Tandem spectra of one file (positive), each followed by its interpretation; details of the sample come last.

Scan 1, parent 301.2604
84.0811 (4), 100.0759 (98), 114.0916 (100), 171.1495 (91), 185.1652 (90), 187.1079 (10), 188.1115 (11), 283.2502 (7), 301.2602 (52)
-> Assigned ions: 114.0916 C6H12NO+, 100.0759 C5H10NO+. Ion C15H33N4O2+, likely [M+H]+ of C15H32N4O2; structure open. Retention time: 42 s.
Ranked candidates for C15H32N4O2 [M+H]+: CC(=O)NCCCCNCCCCNCCCNC(C)=O (in silico) 0.07; CCC(=O)NCCCNCCCCNCCCNC(C)=O (in silico) 0.05; something else 0.88

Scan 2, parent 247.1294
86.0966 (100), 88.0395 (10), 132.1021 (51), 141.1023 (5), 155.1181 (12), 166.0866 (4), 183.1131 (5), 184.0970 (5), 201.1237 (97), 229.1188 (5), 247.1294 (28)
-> Fragment formulas: 201.1237 C9H17N2O3+, 155.1181 C8H15N2O+, 141.1023 C7H13N2O+, 132.1021 C6H14NO2+, 88.0395 C3H6NO2+, 86.0966 C5H12N+. Composition C10H19N2O5+; not identified further. Retention time: 46 s.

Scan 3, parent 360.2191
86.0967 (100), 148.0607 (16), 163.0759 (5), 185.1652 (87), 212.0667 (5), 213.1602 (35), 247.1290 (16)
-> No confident match or formula. Retention time: 45 s.

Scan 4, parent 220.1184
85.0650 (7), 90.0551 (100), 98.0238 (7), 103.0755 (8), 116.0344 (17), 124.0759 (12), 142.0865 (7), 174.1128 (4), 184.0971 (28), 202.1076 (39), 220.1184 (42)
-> Neutral losses: H2O (water) to 202.1076. Level 2: pantothenic acid | C9H17NO5 | [M+H]+ | CC(C)(CO)C(O)C(=O)NCCC(=O)O. Retention time: 38 s.

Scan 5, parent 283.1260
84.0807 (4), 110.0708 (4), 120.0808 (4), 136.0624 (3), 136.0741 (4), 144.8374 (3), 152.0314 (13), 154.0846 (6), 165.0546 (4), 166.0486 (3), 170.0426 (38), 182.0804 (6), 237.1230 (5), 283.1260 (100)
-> Peaks explained: 170.0426 C5H9NNaO4+, 154.0846 C6H13NNaO2+, 152.0314 C5H7NNaO3+, 84.0807 C5H10N+. Ion C11H20N2NaO5+, likely [M+Na]+ of C11H20N2O5; structure open. Retention time: 45 s.
Ranked candidates for C11H20N2O5 [M+Na]+: gamma-Glutamylleucine, CC(C)CC(NC(=O)CCC(N)C(=O)O)C(=O)O 0.13; gamma-Glu-Ile, CCC(C)C(NC(=O)CCC(N)C(=O)O)C(=O)O 0.05; Leu-Glu, CC(C)CC(N)C(=O)NC(CCC(=O)O)C(=O)O 0.04; Glu-Leu, CC(C)CC(NC(=O)C(N)CCC(=O)O)C(=O)O 0.03; something else 0.75

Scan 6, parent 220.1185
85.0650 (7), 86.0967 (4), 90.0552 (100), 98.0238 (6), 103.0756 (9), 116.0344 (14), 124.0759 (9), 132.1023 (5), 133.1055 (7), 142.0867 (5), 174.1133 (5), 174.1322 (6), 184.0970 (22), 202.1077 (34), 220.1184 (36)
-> The precursor loses H2O (water) to 202.1077, H4O2 (two waters) to 184.0970. Neutral formula C9H17NO5 ([M+H]+); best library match pantothenic acid, SMILES CC(C)(CO)C(O)C(=O)NCCC(=O)O. Retention time: 44 s.

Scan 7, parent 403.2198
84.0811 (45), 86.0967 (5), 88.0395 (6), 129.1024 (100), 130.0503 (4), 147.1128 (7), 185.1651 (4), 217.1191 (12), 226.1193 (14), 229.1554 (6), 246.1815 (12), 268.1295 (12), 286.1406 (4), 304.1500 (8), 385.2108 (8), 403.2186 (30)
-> Assigned ions: 226.1193 C10H16N3O3+, 129.1024 C6H13N2O+, 84.0811 C5H10N+. Ion C17H31N4O7+, likely [M+H]+ of C17H30N4O7; structure open. Retention time: 43 s.
Ranked candidates for C17H30N4O7 [M+H]+: CC(=O)NC(CC(=O)O)C(=O)NC(CCCCN)C(=O)NC(C(=O)O)C(C)C (in silico) 0.16; something else 0.84

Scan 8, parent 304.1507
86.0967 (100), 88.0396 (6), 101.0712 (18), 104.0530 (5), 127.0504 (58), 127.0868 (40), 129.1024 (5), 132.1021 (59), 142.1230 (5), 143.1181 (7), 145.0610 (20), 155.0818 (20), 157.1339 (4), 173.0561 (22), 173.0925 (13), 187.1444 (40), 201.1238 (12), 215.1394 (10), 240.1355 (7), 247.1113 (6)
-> Main product ions: 187.1444 C9H19N2O2+, 173.0561 C6H9N2O4+, 132.1021 C6H14NO2+, 127.0868 C6H11N2O+, 127.0504 C5H7N2O2+, 86.0967 C5H12N+. Ion C12H22N3O6+, likely [M+H]+ of C12H21N3O6; structure open. Retention time: 44 s.
Ranked candidates for C12H21N3O6 [M+H]+: Gly-Asp-Leu, CC(C)CC(NC(=O)C(CC(=O)O)NC(=O)CN)C(=O)O 0.11; Gly-Asp-Ile, CCC(C)C(NC(=O)C(CC(=O)O)NC(=O)CN)C(=O)O 0.11; something else 0.78

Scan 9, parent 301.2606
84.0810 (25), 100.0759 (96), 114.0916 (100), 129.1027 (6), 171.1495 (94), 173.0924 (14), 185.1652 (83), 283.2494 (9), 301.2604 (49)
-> Assigned ions: 171.1495 C9H19N2O+, 114.0916 C6H12NO+, 100.0759 C5H10NO+. Ion C15H33N4O2+, likely [M+H]+ of C15H32N4O2; structure open. Retention time: 37 s.
Ranked candidates for C15H32N4O2 [M+H]+: CC(=O)NCCCCNCCCCNCCCNC(C)=O (in silico) 0.07; CCC(=O)NCCCNCCCCNCCCNC(C)=O (in silico) 0.05; something else 0.88

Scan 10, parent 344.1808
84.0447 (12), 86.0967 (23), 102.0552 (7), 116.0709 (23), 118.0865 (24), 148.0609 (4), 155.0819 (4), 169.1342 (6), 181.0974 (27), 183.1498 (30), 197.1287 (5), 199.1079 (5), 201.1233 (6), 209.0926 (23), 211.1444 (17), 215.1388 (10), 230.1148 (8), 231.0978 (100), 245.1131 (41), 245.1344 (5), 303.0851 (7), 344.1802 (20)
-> Fragment formulas: 245.1131 C10H17N2O5+, 231.0978 C9H15N2O5+, 183.1498 C10H19N2O+, 181.0974 C9H13N2O2+, 118.0865 C5H12NO2+, 86.0967 C5H12N+. Ion C15H26N3O6+, likely [M+H]+ of C15H25N3O6; structure open. Retention time: 44 s.

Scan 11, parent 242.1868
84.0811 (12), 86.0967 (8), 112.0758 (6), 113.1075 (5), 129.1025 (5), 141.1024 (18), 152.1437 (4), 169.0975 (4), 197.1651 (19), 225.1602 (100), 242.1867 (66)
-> Main product ions: 225.1602 C12H21N2O2+, 197.1651 C11H21N2O+, 141.1024 C7H13N2O+. Ion C12H24N3O2+, likely [M+H]+ of C12H23N3O2; structure open. Retention time: 43 s.
Ranked candidates for C12H23N3O2 [M+H]+: 3-(4-aminobutyl)-6-(2-methylpropyl)piperazine-2,5-dione, CC(C)CC1NC(=O)C(CCCCN)NC1=O 0.40; 3-(4-aminobutyl)-6-[(2S)-butan-2-yl]piperazine-2,5-dione, CCC(C)C1NC(=O)C(CCCCN)NC1=O (in silico) 0.10; something else 0.50

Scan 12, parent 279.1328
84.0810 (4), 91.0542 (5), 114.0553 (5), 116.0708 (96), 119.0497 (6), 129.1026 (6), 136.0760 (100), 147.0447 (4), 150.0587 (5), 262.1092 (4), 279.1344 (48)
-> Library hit: tyrosyl-proline; C14H18N2O4; [M+H]+; NC(Cc1ccc(O)cc1)C(=O)N1CCCC1C(=O)O. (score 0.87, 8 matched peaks). Retention time: 48 s.

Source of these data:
Sample origin: Bacillus subtilis
Instrument: Q Exactive
Dataset: Bacillus-Fungus interaction IV
